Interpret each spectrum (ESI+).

{"title": 1, "precMz": 360.3630, "z": "1+", "x": [360.3620, 268.2996, 91.0548, 58.0661], "i": [100, 27, 33, 11], "label": ["C25H46N+ (precursor)", "C18H38N+", "C7H7+", "C3H8N+"]}
Interpretation: Cetalkonium, CCCCCCCCCCCCCCCC[N+](C)(C)Cc1ccccc1 or a close isomer (C25H46N, [M]+). Likely class: Benzene and substituted derivatives. (p = 0.97). tR 73.9 min.
Ranked candidates for C25H46N [M]+: Cetalkonium, CCCCCCCCCCCCCCCC[N+](C)(C)Cc1ccccc1 0.97; none of these 0.03

{"title": 2, "precMz": 454.2936, "z": "1+", "x": [313.2735, 257.2470, 155.1155, 123.1165, 109.1015, 97.1015, 95.0862, 91.8837, 85.1017, 83.0860, 81.0706, 71.0864, 63.9682, 57.0709, 57.0347, 53.9539], "i": [100, 5, 3, 3, 11, 3, 7, 6, 6, 4, 6, 11, 3, 11, 5, 3], "label": ["C19H37O3+", "C16H33O2+", "", "", "C8H13+", "", "C7H11+", "", "C6H13+", "C6H11+", "C6H9+", "C5H11+", "", "C4H9+", "", ""]}
Interpretation: lysophosphatidylethanolamine; LPE 16:0; C21H44NO7P; [M+H]+. tR 74.5 min.

{"title": 3, "precMz": 466.2939, "z": "1+", "x": [427.7042, 325.2734, 310.1195, 294.2797, 251.2363, 216.0643, 198.0530, 173.0212, 155.0108, 149.1316, 142.0271, 135.1171, 121.1018, 109.1017, 95.0862, 91.8834, 83.0868, 81.0708, 69.0710, 67.0553, 62.0609, 55.0553], "i": [2, 100, 2, 7, 3, 1, 2, 2, 4, 2, 2, 3, 3, 2, 5, 4, 2, 4, 4, 2, 12, 2], "label": ["", "C20H37O3+", "", "C19H36NO+", "", "", "", "", "C3H8O5P+", "", "", "", "", "", "C7H11+", "", "", "", "C5H9+", "", "C2H8NO+", ""]}
Interpretation: Level 3: LPE 17:1 | C22H44NO7P | [M+H]+. Double-bond position and branching are not determined. tR 74.7 min.

{"title": 4, "precMz": 267.1960, "z": "1+", "x": [267.1949, 249.1843, 239.1996, 231.1738, 225.1846, 221.1897, 207.1741, 189.1634, 147.1172, 137.0961, 133.1012, 121.1015, 113.0240, 109.1015, 107.0859, 99.0445, 95.0861, 85.0655, 85.0291, 83.0863, 81.0705, 69.0707], "i": [22, 12, 7, 7, 100, 7, 21, 10, 8, 9, 13, 8, 7, 14, 14, 19, 22, 18, 19, 11, 17, 9], "label": ["C16H27O3+ (precursor)", "C16H25O2+", "", "C16H23O+", "C14H25O2+", "C15H25O+", "C14H23O+", "C14H21+", "C11H15+", "C9H13O+", "C10H13+", "C9H13+", "C5H5O3+", "C8H13+", "C8H11+", "C5H7O2+", "C7H11+", "C5H9O+", "C4H5O2+", "C6H11+", "C6H9+", "C5H9+"]}
Interpretation: Best ion formula, uncertain: C16H27O3+. (p = 0.81). tR 74.8 min.

{"title": 5, "precMz": 285.2068, "z": "1+", "x": [267.1953, 249.1850, 226.1877, 225.1848, 221.1900, 207.1746, 189.1636, 155.1069, 147.1168, 133.1012, 125.0598, 123.0805, 121.1016, 119.0862, 113.0237, 109.1017, 99.0444, 95.0861, 85.0292, 83.0863, 81.0706, 69.0709], "i": [29, 7, 3, 100, 5, 6, 3, 4, 4, 5, 3, 3, 4, 3, 5, 7, 7, 9, 10, 3, 6, 4], "label": ["C16H27O3+", "C16H25O2+", "", "C14H25O2+", "C15H25O+", "C14H23O+", "", "", "", "C10H13+", "", "", "", "", "C5H5O3+", "C8H13+", "C5H7O2+", "C7H11+", "C4H5O2+", "", "C6H9+", "C5H9+"]}
Interpretation: Likely formula C16H28O4 ([M+H]+, ion C16H29O4+). (p = 0.89). tR 74.9 min.
Ranked candidates for C16H28O4 [M+H]+: CCCCCCCCCCCC(=O)CC(=O)CC(=O)O (in silico) 0.13; 13,15-dioxohexadecanoic acid, CC(=O)CC(=O)CCCCCCCCCCCC(=O)O 0.04; none of these 0.83

{"title": 6, "precMz": 454.2942, "z": "1+", "x": [313.2733, 282.2792, 234.2809, 155.0101, 124.1632, 105.1341, 95.0860, 91.8841, 85.1021, 83.0861, 71.0865, 62.0636, 62.0609, 57.0709], "i": [100, 11, 3, 6, 3, 3, 5, 6, 5, 3, 6, 3, 13, 6], "label": ["C19H37O3+", "C18H36NO+", "", "C3H8O5P+", "", "", "C7H11+", "", "C6H13+", "", "C5H11+", "", "C2H8NO+", "C4H9+"]}
Interpretation: Lipid: LPE 16:0 (C21H44NO7P, [M+H]+). Branching and the place of the chain on the backbone are not determined. tR 75.1 min.

{"title": 7, "precMz": 264.1967, "z": "1+", "x": [264.1957, 246.1851, 220.2059, 218.1900, 208.1327, 204.1389, 176.1434, 162.1271, 150.1278, 148.1119, 138.0550, 134.0968, 124.0394, 122.0964, 94.0654, 80.0502], "i": [100, 16, 5, 7, 1, 1, 1, 3, 1, 1, 1, 1, 43, 1, 1, 5], "label": ["C16H26NO2+ (precursor)", "C16H24NO+", "C15H26N+", "C15H24N+", "", "", "", "C11H16N+", "", "", "", "", "C6H6NO2+", "", "", "C5H6N+"]}
Interpretation: Likely formula C16H25NO2 ([M+H]+, ion C16H26NO2+). (p = 0.75). tR 75.2 min.

{"title": 8, "precMz": 468.3102, "z": "1+", "x": [468.3049, 342.8273, 327.2890, 296.2955, 271.2639, 266.7296, 180.1498, 151.1493, 123.1173, 111.1175, 109.1016, 97.1021, 95.0861, 85.1022, 83.0864, 81.0709, 79.9519, 71.0864, 69.0710, 57.0709, 57.0347, 55.0553], "i": [3, 2, 100, 3, 4, 2, 1, 2, 5, 4, 8, 7, 10, 7, 6, 6, 1, 10, 4, 13, 3, 2], "label": ["C22H47NO7P+ (precursor)", "", "C20H39O3+", "", "C17H35O2+", "", "", "", "C9H15+", "", "C8H13+", "C7H13+", "C7H11+", "C6H13+", "C6H11+", "C6H9+", "", "C5H11+", "C5H9+", "C4H9+", "", ""]}
Interpretation: [M+H]+ of LPE 17:0, C22H46NO7P (rule-based lipid annotation). tR 75.3 min.

{"title": 9, "precMz": 480.3107, "z": "1+", "x": [469.9959, 469.9436, 469.8851, 469.8220, 426.9064, 339.2892, 315.3042, 308.2939, 169.0240, 160.9541, 155.0106, 109.1017, 97.1015, 95.0860, 87.8740, 83.0866, 81.0706, 62.0610], "i": [5, 5, 4, 4, 2, 100, 2, 11, 2, 2, 4, 4, 4, 3, 2, 2, 4, 13], "label": ["", "", "", "", "", "C21H39O3+", "", "C20H38NO+", "", "", "C3H8O5P+", "", "C7H13+", "", "", "", "", "C2H8NO+"]}
Interpretation: [M+H]+ of LPE 18:1, C23H46NO7P (rule-based lipid annotation). Double-bond position and branching are not determined. tR 75.3 min.

{"title": 10, "precMz": 401.2900, "z": "1+", "x": [392.2522, 322.1691, 145.0497, 127.0390, 123.1170, 111.1172, 109.1015, 109.0289, 99.0444, 97.1016, 97.0291, 95.0861, 85.1018, 85.0290, 83.0862, 81.0705, 81.0344, 71.0862, 69.0708, 69.0344, 67.0552, 57.0709], "i": [8, 8, 21, 25, 17, 9, 19, 15, 28, 15, 100, 40, 8, 32, 26, 27, 15, 17, 18, 38, 9, 30], "label": ["", "", "C6H9O4+", "C6H7O3+", "C9H15+", "C8H15+", "C8H13+", "C6H5O2+", "C5H7O2+", "C7H13+", "C5H5O2+", "C7H11+", "C6H13+", "C4H5O2+", "C6H11+", "C6H9+", "C5H5O+", "C5H11+", "C5H9+", "C4H5O+", "C5H7+", "C4H9+"]}
Interpretation: The ion is C22H41O6+. (p = 1.00). tR 75.4 min.

{"title": 11, "precMz": 468.3100, "z": "1+", "x": [441.9000, 344.1657, 327.2891, 296.2950, 294.0663, 268.1544, 237.2440, 209.8185, 155.0101, 131.0564, 121.8632, 109.1014, 97.1017, 95.0861, 85.1018, 83.0864, 81.0706, 70.0964, 62.0610, 57.0709], "i": [2, 2, 100, 8, 2, 2, 2, 2, 6, 2, 2, 2, 3, 5, 3, 2, 3, 2, 13, 5], "label": ["", "", "C20H39O3+", "C19H38NO+", "", "", "", "", "C3H8O5P+", "", "", "", "", "C7H11+", "", "", "", "", "C2H8NO+", "C4H9+"]}
Interpretation: Level 3: LPE 17:0 | C22H46NO7P | [M+H]+. tR 75.8 min.

{"title": 12, "precMz": 291.1959, "z": "1+", "x": [277.1802, 259.1688, 250.2168, 241.1576, 231.1741, 213.1638, 207.1012, 203.1794, 203.1062, 199.1478, 189.1269, 175.1115, 161.0957, 157.1008, 147.1168, 147.0803, 133.1013, 119.0860, 95.0861, 93.0704, 91.0549, 69.0708], "i": [15, 100, 30, 12, 73, 28, 23, 35, 34, 11, 16, 23, 33, 13, 24, 14, 34, 12, 11, 11, 12, 13], "label": ["C17H25O3+", "C17H23O2+", "", "", "C16H23O+", "C16H21+", "C12H15O3+", "C15H23+", "C13H15O2+", "C15H19+", "C13H17O+", "C12H15O+", "C11H13O+", "C12H13+", "C11H15+", "C10H11O+", "C10H13+", "C9H11+", "C7H11+", "C7H9+", "C7H7+", "C5H9+"]}
Interpretation: Best ion formula, uncertain: C18H27O3+. (p = 0.69). tR 76.1 min.

{"title": 13, "precMz": 366.2286, "z": "1+", "x": [366.2256, 348.2166, 330.2061, 320.2221, 306.2060, 304.2269, 302.2111, 288.1949, 278.2100, 276.2304, 262.2156, 260.2006, 204.0652], "i": [4, 100, 16, 9, 97, 9, 24, 3, 2, 2, 1, 3, 1], "label": ["C20H32NO5+ (precursor)", "C20H30NO4+", "C20H28NO3+", "C19H30NO3+", "C18H28NO3+", "C19H30NO2+", "C19H28NO2+", "", "", "", "", "", ""]}
Interpretation: Likely formula C20H31NO5 ([M+H]+, ion C20H32NO5+). (p = 0.72). tR 76.1 min.

{"title": 14, "precMz": 425.2443, "z": "1+", "x": [425.2431, 407.2334, 393.2166, 381.2524, 375.2050, 366.2307, 365.2222, 358.2009, 349.2271, 348.3911, 332.2215, 323.1384, 300.1952, 248.2012, 215.0825, 213.0657, 202.9037, 191.0806, 178.0497, 140.0037, 94.0294, 89.0606], "i": [26, 15, 100, 2, 5, 5, 2, 5, 3, 1, 19, 3, 9, 9, 1, 4, 1, 1, 3, 1, 5, 1], "label": ["C25H33N2O4+ (precursor)", "C25H31N2O3+", "C24H29N2O3+", "", "", "", "", "C21H28NO4+", "", "", "C20H30NO3+", "", "C19H26NO2+", "C16H26NO+", "", "", "", "", "", "", "C5H4NO+", ""]}
Interpretation: The ion is C25H33N2O4+. (p = 0.94). tR 76.4 min.

{"title": 15, "precMz": 252.1962, "z": "1+", "x": [252.1955, 224.2005, 211.1433, 182.1908, 136.0751, 112.0396, 109.1015, 108.0447, 98.0603, 98.0242, 96.0446, 95.0860, 93.0704, 86.0970, 85.1019, 83.0866, 81.0704, 71.0863, 69.0707, 67.0550, 57.0709, 55.0552], "i": [100, 4, 5, 3, 4, 42, 6, 4, 4, 35, 4, 10, 4, 4, 6, 5, 8, 7, 4, 6, 16, 5], "label": ["C15H26NO2+ (precursor)", "C14H26NO+", "", "C12H24N+", "C8H10NO+", "C5H6NO2+", "C8H13+", "C6H6NO+", "C5H8NO+", "C4H4NO2+", "C5H6NO+", "C7H11+", "C7H9+", "C5H12N+", "C6H13+", "C6H11+", "C6H9+", "C5H11+", "C5H9+", "C5H7+", "C4H9+", "C4H7+"]}
Interpretation: The ion is C15H26NO2+. (p = 1.00). tR 76.5 min.

{"title": 16, "precMz": 268.2277, "z": "1+", "x": [268.2270, 251.2004, 240.2322, 236.2009, 223.2054, 219.1745, 209.1897, 191.1786, 125.0597, 121.1010, 113.0599, 111.0443, 109.1014, 97.1016, 97.0654, 96.0446, 95.0861, 93.0706, 83.0862, 81.0706, 69.0708, 57.0707], "i": [100, 29, 9, 14, 9, 5, 6, 8, 11, 8, 6, 9, 7, 5, 6, 5, 6, 5, 8, 8, 11, 6], "label": ["C16H30NO2+ (precursor)", "C16H27O2+", "C15H30NO+", "C15H26NO+", "C15H27O+", "C15H23O+", "C14H25O+", "", "C7H9O2+", "C9H13+", "C6H9O2+", "C6H7O2+", "C8H13+", "C7H13+", "C6H9O+", "C5H6NO+", "C7H11+", "C7H9+", "C6H11+", "C6H9+", "C5H9+", "C4H9+"]}
Interpretation: The ion is C16H30NO2+. (p = 0.97). tR 76.6 min.

{"title": 17, "precMz": 278.2122, "z": "1+", "x": [278.2110, 246.1844, 237.2040, 226.7452, 218.1905, 177.1866, 138.0549, 124.0393, 108.0445, 55.0551], "i": [45, 15, 3, 2, 4, 2, 100, 5, 3, 2], "label": ["C17H28NO2+ (precursor)", "C16H24NO+", "", "", "", "", "C7H8NO2+", "C6H6NO2+", "", ""]}
Interpretation: Likely formula C17H27NO2 ([M+H]+, ion C17H28NO2+). (p = 0.71). tR 76.6 min.

{"title": 18, "precMz": 255.1749, "z": "1+", "x": [213.1635, 211.1477, 197.1320, 196.1246, 173.1324, 173.0962, 171.1172, 159.1173, 158.1091, 135.0805, 133.1015, 131.0868, 121.1016, 117.0702, 109.0651, 107.0859, 105.0702, 93.0703, 91.8827, 79.0550, 69.0344, 55.0189], "i": [3, 25, 3, 11, 10, 3, 5, 3, 4, 100, 4, 2, 4, 10, 9, 22, 3, 4, 3, 5, 3, 4], "label": ["", "C16H19+", "", "C15H16+•", "C13H17+", "", "C13H15+", "", "", "C9H11O+", "C10H13+", "", "C9H13+", "C9H9+", "C7H9O+", "C8H11+", "", "", "", "C6H7+", "", "C3H3O+"]}
Interpretation: The ion is C18H23O+. (p = 0.99). tR 76.6 min.

{"title": 19, "precMz": 415.2603, "z": "1+", "x": [397.2484, 379.2382, 369.2535, 351.2426, 306.2060, 215.0813, 214.0735, 199.0504, 197.0706, 187.0865, 183.1742, 161.0709, 135.1168, 121.1015, 109.1015, 97.1019, 95.0860, 85.1018, 83.0863, 81.0706, 71.0865, 57.0708], "i": [100, 18, 10, 8, 21, 28, 100, 12, 8, 51, 7, 21, 5, 7, 8, 5, 15, 6, 7, 7, 6, 10], "label": ["C24H33N2O3+", "C24H31N2O2+", "C23H33N2O2+", "C23H31N2O+", "C18H28NO3+", "C12H11N2O2+", "C12H10N2O2+•", "C11H7N2O2+", "C12H9N2O+", "C11H11N2O+", "C12H23O+", "C9H9N2O+", "C10H15+", "C9H13+", "C8H13+", "C7H13+", "C7H11+", "C6H13+", "C6H11+", "C6H9+", "C5H11+", "C4H9+"]}
Interpretation: Best formula C24H34N2O4 as [M+H]+; not identified further. tR 76.6 min.

{"title": 20, "precMz": 395.2340, "z": "1+", "x": [377.2220, 360.1954, 359.2112, 349.2273, 269.1533, 241.1593, 239.0825, 161.0710, 147.0549, 135.0553], "i": [100, 1, 7, 7, 18, 1, 2, 3, 2, 1], "label": ["C24H29N2O2+", "", "C24H27N2O+", "C23H29N2O+", "C18H21O2+", "", "", "", "", ""]}
Interpretation: Best ion formula, uncertain: C24H31N2O3+. (p = 0.83). tR 76.7 min.

{"title": 21, "precMz": 776.5735, "z": "1+", "x": [596.8953, 537.4777, 369.0773, 296.0469, 186.9575, 184.1143, 177.1124, 133.0860, 117.0914, 89.0603, 87.0448, 85.1019, 73.0655, 71.0864, 69.9148, 65.0974, 57.0709], "i": [4, 3, 3, 3, 3, 3, 5, 44, 6, 100, 9, 16, 9, 21, 3, 3, 22], "label": ["", "", "", "", "", "", "C8H17O4+", "C6H13O3+", "C6H13O2+", "C4H9O2+", "C4H7O2+", "C6H13+", "C4H9O+", "C5H11+", "", "", "C4H9+"]}
Interpretation: Likely formula C38H78O14 ([M+NH4]+, ion C38H82NO14+). Likely class: Organooxygen compounds. (p = 0.91). tR 77.2 min.
Ranked candidates for C38H78O14 [M+NH4]+: CCCCCCCCCCCCOCCOCCOCCOCCOCCOCCOCCOCCOCCOCCOCCOCCOCCO 0.47; none of these 0.53

{"title": 22, "precMz": 732.5475, "z": "1+", "x": [698.4111, 488.9749, 214.0496, 213.1084, 207.1402, 177.1125, 133.0860, 131.0702, 130.0868, 129.9890, 117.0912, 113.1326, 111.1177, 99.1172, 97.1016, 89.0603, 87.0450, 85.1018, 73.0656, 71.0864, 69.0708, 57.0709], "i": [2, 2, 2, 3, 2, 7, 29, 3, 2, 2, 4, 3, 3, 3, 2, 100, 9, 16, 9, 23, 2, 29], "label": ["", "", "", "", "", "C8H17O4+", "C6H13O3+", "", "", "", "C6H13O2+", "", "", "", "", "C4H9O2+", "C4H7O2+", "C6H13+", "C4H9O+", "C5H11+", "", "C4H9+"]}
Interpretation: Likely formula C36H74O13 ([M+NH4]+, ion C36H78NO13+). Likely class: Organooxygen compounds. (p = 0.90). tR 77.2 min.
Ranked candidates for C36H74O13 [M+NH4]+: CCCCCCCCCCCCOCCOCCOCCOCCOCCOCCOCCOCCOCCOCCOCCOCCO 0.46; none of these 0.54

{"title": 23, "precMz": 715.5208, "z": "1+", "x": [413.0784, 357.9122, 307.8287, 187.7805, 177.1125, 133.0861, 117.0914, 111.1172, 107.0704, 89.0604, 87.0446, 85.1019, 73.0656, 71.0864, 57.0708, 57.0684, 55.9726], "i": [4, 5, 4, 4, 6, 29, 6, 4, 5, 100, 11, 22, 7, 29, 29, 5, 3], "label": ["", "", "", "", "C8H17O4+", "C6H13O3+", "C6H13O2+", "", "C4H11O3+", "C4H9O2+", "C4H7O2+", "C6H13+", "C4H9O+", "C5H11+", "C4H9+", "", ""]}
Interpretation: Likely formula C36H74O13 ([M+H]+, ion C36H75O13+). Likely class: Organooxygen compounds. (p = 0.94). tR 77.3 min.
Ranked candidates for C36H74O13 [M+H]+: CCCCCCCCCCCCOCCOCCOCCOCCOCCOCCOCCOCCOCCOCCOCCOCCO 0.49; none of these 0.51

{"title": 24, "precMz": 600.4688, "z": "1+", "x": [535.9688, 221.1380, 177.1121, 169.1950, 133.0860, 131.0703, 130.0867, 117.0912, 113.1329, 111.1171, 107.0707, 99.1174, 97.1018, 91.0759, 89.0603, 87.0448, 85.1019, 83.0860, 73.0657, 71.0864, 69.0708, 57.0709], "i": [1, 1, 10, 2, 41, 1, 2, 5, 2, 2, 1, 3, 2, 1, 100, 5, 20, 1, 7, 25, 1, 27], "label": ["", "C10H21O5+", "C8H17O4+", "C12H25+", "C6H13O3+", "C6H11O3+", "", "C6H13O2+", "C8H17+", "C8H15+", "C4H11O3+", "C7H15+", "C7H13+", "C4H11O2+", "C4H9O2+", "C4H7O2+", "C6H13+", "C6H11+", "C4H9O+", "C5H11+", "C5H9+", "C4H9+"]}
Interpretation: C30H62O10, seen as [M+NH4]+. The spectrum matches Polidocanol, C(CCCCC)CCCCCCOCCOCCOCCOCCOCCOCCOCCOCCOCCO (MSI level 2). Chain isomers are possible. Class: Organooxygen compounds. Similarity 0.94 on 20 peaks. tR 77.3 min.

{"title": 25, "precMz": 509.4056, "z": "1+", "x": [470.0488, 469.9956, 469.9381, 469.8774, 317.2377, 177.1123, 133.0860, 130.0860, 117.0913, 116.9305, 113.1328, 111.1175, 99.1174, 97.1013, 89.0603, 87.0448, 85.1019, 73.0656, 71.0864, 69.9840, 69.0708, 57.0709], "i": [3, 4, 4, 3, 2, 6, 41, 2, 2, 2, 3, 2, 6, 2, 100, 4, 31, 3, 42, 1, 5, 41], "label": ["", "", "", "", "", "", "", "", "", "", "", "", "C7H15+", "", "", "C4H7O2+", "C6H13+", "", "C5H11+", "", "C5H9+", "C4H9+"]}
Interpretation: Likely formula C27H56O8 ([M+H]+, ion C27H57O8+). Likely class: Organooxygen compounds. (p = 0.98). tR 77.4 min.
Ranked candidates for C27H56O8 [M+H]+: CCCCCCCCCCCCCOCCOCCOCCOCCOCCOCCOCCO 0.30; CC(C)CCCCCCCCCCOCCOCCOCCOCCOCCOCCOCCO 0.10; none of these 0.60

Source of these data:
Species: Streptomyces coelicolor
Instrument: Diones UltiMate 3000
Preparation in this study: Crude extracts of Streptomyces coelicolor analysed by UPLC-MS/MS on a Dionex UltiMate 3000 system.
Title: Streptomyces data August 2019
Keywords: Streptomyces
